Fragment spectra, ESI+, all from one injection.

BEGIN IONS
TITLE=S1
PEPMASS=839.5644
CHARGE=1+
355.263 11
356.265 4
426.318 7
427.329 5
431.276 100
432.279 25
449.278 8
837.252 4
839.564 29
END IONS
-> Composition C48H80NaO10+; not identified further. Class: Steroids and steroid derivatives. Estimated probability 1.00. Elutes at 4.6 min.
Peaks:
355.263 C24H35O2+
839.564 C48H80NaO10+ (precursor)

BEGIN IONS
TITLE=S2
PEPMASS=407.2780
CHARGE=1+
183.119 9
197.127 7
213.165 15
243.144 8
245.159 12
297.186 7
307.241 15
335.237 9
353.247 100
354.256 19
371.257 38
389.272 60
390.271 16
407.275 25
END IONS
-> Composition C24H39O5+; not identified further. Class: Steroids and steroid derivatives. Estimated probability 1.00. Elutes at 4.3 min.
Peaks:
307.241 C23H31+ (loss of CH8O5)
335.237 C24H31O+ (loss of H8O4)
353.247 C24H33O2+ (loss of 3 H2O)
354.256 C24H34O2+•
371.257 C24H35O3+ (loss of 2 H2O)
407.275 C24H39O5+ (precursor)
Candidates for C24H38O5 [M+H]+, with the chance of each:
3-alpha-7-beta-12-keto, CC(CCC(=O)O)C1CCC2C3C(O)CC4CC(O)CCC4(C)C3CC(=O)C12C 0.07
7-Ketodeoxycholic acid, CC(CCC(=O)O)C1CCC2C3C(=O)CC4CC(O)CCC4(C)C3CC(O)C12C 0.04
CC1CCC(=O)OC2CC3C4C(O)CC5CC(O)CCC5(C)C4CC(O)C3(C)C12 0.03
other 0.86

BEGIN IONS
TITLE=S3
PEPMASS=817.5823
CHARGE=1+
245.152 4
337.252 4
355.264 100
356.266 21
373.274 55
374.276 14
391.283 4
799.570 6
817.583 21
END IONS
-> Composition C48H81O10+; not identified further. Estimated probability 1.00. Elutes at 4.5 min.
Peaks:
245.152 C16H21O2+
337.252 C24H33O+
355.264 C24H35O2+
373.274 C24H37O3+
391.283 C24H39O4+
799.570 C48H79O9+ (loss of H2O)
817.583 C48H81O10+ (precursor)
Candidates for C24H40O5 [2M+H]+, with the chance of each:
cholic acid, CC(CCC(=O)O)C1CCC2C3C(O)CC4CC(O)CCC4(C)C3CC(O)C12C 0.30
other 0.70

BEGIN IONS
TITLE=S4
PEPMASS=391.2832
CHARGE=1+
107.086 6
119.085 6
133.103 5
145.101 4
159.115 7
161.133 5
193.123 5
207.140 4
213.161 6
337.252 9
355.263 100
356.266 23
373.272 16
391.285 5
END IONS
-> Composition C24H39O4+; not identified further. Class: Steroids and steroid derivatives. Estimated probability 1.00. Elutes at 4.5 min.
Peaks:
107.086 C8H11+
119.085 C9H11+
145.101 C11H13+
161.133 C12H17+
193.123 C12H17O2+ (loss of C12H22O2)
337.252 C24H33O+ (loss of 3 H2O)
355.263 C24H35O2+ (loss of 2 H2O)
373.272 C24H37O3+ (loss of H2O)
391.285 C24H39O4+ (precursor)

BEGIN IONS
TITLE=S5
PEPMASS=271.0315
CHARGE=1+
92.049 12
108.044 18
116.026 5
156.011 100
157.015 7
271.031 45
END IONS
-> Level 2: sulfamethizole | C9H10N4O2S2 | [M+H]+ | c1(S(=O)(=O)Nc2nnc(C)s2)ccc(N)cc1. (Benzenoids > Benzene and substituted derivatives). Elutes at 2.2 min.
Peaks:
92.049 C6H6N+ from *c1ccc(N)cc1
108.044 C6H6NO+ (loss of C3H5N3OS2)
156.011 C6H6NO2S+ from *S(=O)(=O)c1ccc(N)cc1
271.031 C9H11N4O2S2+ (precursor)

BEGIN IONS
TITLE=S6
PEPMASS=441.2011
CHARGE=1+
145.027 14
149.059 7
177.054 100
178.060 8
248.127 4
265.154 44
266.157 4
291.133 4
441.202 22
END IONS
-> C24H28N2O6, seen as [M+H]+; assigned to Diferuloyl putrescine, COc1cc(C=CC(=O)NCCCCNC(=O)C=Cc2ccc(O)c(OC)c2)ccc1O. Class: Cinnamic acids and derivatives. Estimated probability 0.91. Elutes at 3.5 min.
Peaks:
149.059 C9H9O2+ from *C=Cc1ccc(O)c(OC)c1
177.054 C10H9O3+ feruloyl acylium
248.127 C14H18NO3+ from *CCCCNC(=O)C=Cc1ccc(O)c(OC)c1
265.154 C14H21N2O3+ from *NCCCCNC(=O)C=Cc1ccc(O)c(OC)c1
291.133 C15H19N2O4+ from *C(=O)NCCCCNC(=O)C=Cc1ccc(O)c(OC)c1
441.202 C24H29N2O6+ (precursor)
Candidates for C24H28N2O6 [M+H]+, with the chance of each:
Diferuloyl putrescine, COc1cc(C=CC(=O)NCCCCNC(=O)C=Cc2ccc(O)c(OC)c2)ccc1O 0.91
other 0.09

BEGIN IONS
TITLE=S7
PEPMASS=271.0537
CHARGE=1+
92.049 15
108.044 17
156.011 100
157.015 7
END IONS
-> Formula only (level 4): C14H10N2O2S, [M+H]+. Elutes at 2.3 min.
Peaks:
92.049 C6H6N+ (loss of C8H5NO2S)
108.044 C6H6NO+ (loss of C8H5NOS)
156.011 C6H6NO2S+ (loss of C8H5N)

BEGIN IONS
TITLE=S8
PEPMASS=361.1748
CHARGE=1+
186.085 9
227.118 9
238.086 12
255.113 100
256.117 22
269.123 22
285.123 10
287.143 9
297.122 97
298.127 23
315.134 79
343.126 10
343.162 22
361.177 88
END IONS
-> C19H25N2O5+; most likely C19H24N2O5 as [M+H]+. No structure assigned. Estimated probability 0.92. Elutes at 3.8 min.
Peaks:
227.118 C14H15N2O+ (loss of C5H10O4)
255.113 C15H15N2O2+ (loss of C4H10O3)
285.123 C16H17N2O3+ (loss of C3H8O2)
297.122 C17H17N2O3+ (loss of C2H8O2)
315.134 C17H19N2O4+ (loss of C2H6O)
361.177 C19H25N2O5+ (precursor)

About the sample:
Sample origin: Homo sapiens
MS platform: impact
Preparation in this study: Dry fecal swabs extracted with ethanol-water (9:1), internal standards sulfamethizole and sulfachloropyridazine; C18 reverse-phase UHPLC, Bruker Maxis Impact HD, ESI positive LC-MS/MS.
Run details: method: C18 reverse phase, ESI positive, Maxis Impact HD; time: day 12; clinical group: healthy; extract: ethanol-water (9:1); material: feces
Title: Malawi Legume Study
Accession: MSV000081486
